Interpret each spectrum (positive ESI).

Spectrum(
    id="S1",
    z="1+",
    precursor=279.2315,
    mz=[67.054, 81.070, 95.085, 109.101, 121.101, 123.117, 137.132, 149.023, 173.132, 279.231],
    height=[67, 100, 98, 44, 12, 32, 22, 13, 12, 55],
    label=["C5H7+", "C6H9+ (loss of C12H22O2)", "C7H11+ (loss of C11H20O2)", "C8H13+ (loss of C10H18O2)", "C9H13+ (loss of C9H18O2)", "C9H15+ (loss of C9H16O2)", "C10H17+ (loss of C8H14O2)", "", "", "C18H31O2+ (precursor)"]
)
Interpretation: Composition C18H31O2+; not identified further. Eluted at 8.6 min.

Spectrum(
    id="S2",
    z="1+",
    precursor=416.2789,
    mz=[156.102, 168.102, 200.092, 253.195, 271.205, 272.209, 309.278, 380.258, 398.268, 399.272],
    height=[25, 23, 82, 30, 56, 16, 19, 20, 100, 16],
    label=["C8H14NO2+", "C9H14NO2+", "C9H14NO4+", "C19H25+ (loss of C6H13NO4)", "C19H27O+ (loss of C6H11NO3)", "", "", "C25H34NO2+ (loss of 2 H2O)", "C25H36NO3+ (loss of H2O)", ""]
)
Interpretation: Likely formula C25H37NO4 ([M+H]+, ion C25H38NO4+). Eluted at 8.5 min.
Chance of each structure for C25H37NO4 [M+H]+: CC1CC(C)C2C(C=CC(C3(C)OC3C)C2C(=O)C2=C(O)C(C(C)C)N(C)C2=O)C1 (0.35) | other (0.65)

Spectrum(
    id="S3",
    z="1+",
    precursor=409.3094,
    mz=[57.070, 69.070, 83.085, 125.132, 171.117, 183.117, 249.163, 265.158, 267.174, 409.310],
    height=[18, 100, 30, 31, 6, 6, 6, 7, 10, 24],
    label=["C4H9+", "C5H9+", "C6H11+", "C9H17+", "C13H15+", "C14H15+", "C19H21+ (loss of C9H20O2)", "C19H21O+ (loss of C9H20O)", "C19H23O+ (loss of C9H18O)", "C28H41O2+ (precursor)"]
)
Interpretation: Composition C28H41O2+; not identified further. Eluted at 8.5 min.
Chance of each structure for C28H40O2 [M+H]+: Tricholimbrin C, Cc1c2c(cc3c1CCC1(C)C3C(=O)CC1C(C)C=CC(C)C(C)C)CCC(O)C2 (0.08) | Citreoanthrasteroide A, Cc1c2c(cc3c1C(=O)CC1(C)C3CCC1C(C)C=CC(C)C(C)C)CCC(O)C2 (0.03) | other (0.89)

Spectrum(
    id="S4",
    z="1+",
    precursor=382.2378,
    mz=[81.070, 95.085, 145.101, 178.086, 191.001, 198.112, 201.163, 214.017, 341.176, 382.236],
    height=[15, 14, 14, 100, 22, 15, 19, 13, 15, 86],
    label=["C6H9+", "C7H11+", "C11H13+", "C10H12NO2+", "", "C10H16NO3+ (loss of C14H16)", "C15H21+ (loss of C9H11NO3)", "", "", "C24H32NO3+ (precursor)"]
)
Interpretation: Composition C24H32NO3+; not identified further. Eluted at 8.5 min.

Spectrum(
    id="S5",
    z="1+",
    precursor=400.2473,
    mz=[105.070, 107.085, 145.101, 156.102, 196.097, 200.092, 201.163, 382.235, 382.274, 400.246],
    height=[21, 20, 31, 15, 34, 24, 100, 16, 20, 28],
    label=["C8H9+", "C8H11+", "C11H13+", "", "C10H14NO3+", "", "C15H21+ (loss of C9H13NO4)", "", "", "C24H34NO4+ (precursor)"]
)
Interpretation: Formula C24H33NO4, ion [M+H]+. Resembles Altersetin (CC=CC=CC1C=CC2CC(C)CCC2C1(C)C(O)=C1C(=O)C(C(C)O)N=C1O) but not peak for peak; possibly an isomer. Ambiguous: CC=CC=CC1C=CC2CC(C)CCC2C1(C)C(=O)c1c(O)[nH]c(C(C)O)c1O fits too. Eluted at 8.5 min.

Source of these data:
Organism: Alternaria
Instrument: Q Exactive
Preparation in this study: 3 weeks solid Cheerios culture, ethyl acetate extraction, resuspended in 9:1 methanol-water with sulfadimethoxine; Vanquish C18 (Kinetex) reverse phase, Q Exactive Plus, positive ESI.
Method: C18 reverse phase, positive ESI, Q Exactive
Time: 3 weeks
Material: fungal culture extract
Extract: ethyl acetate
Project: Chemical and Genetic Fungal Diversity
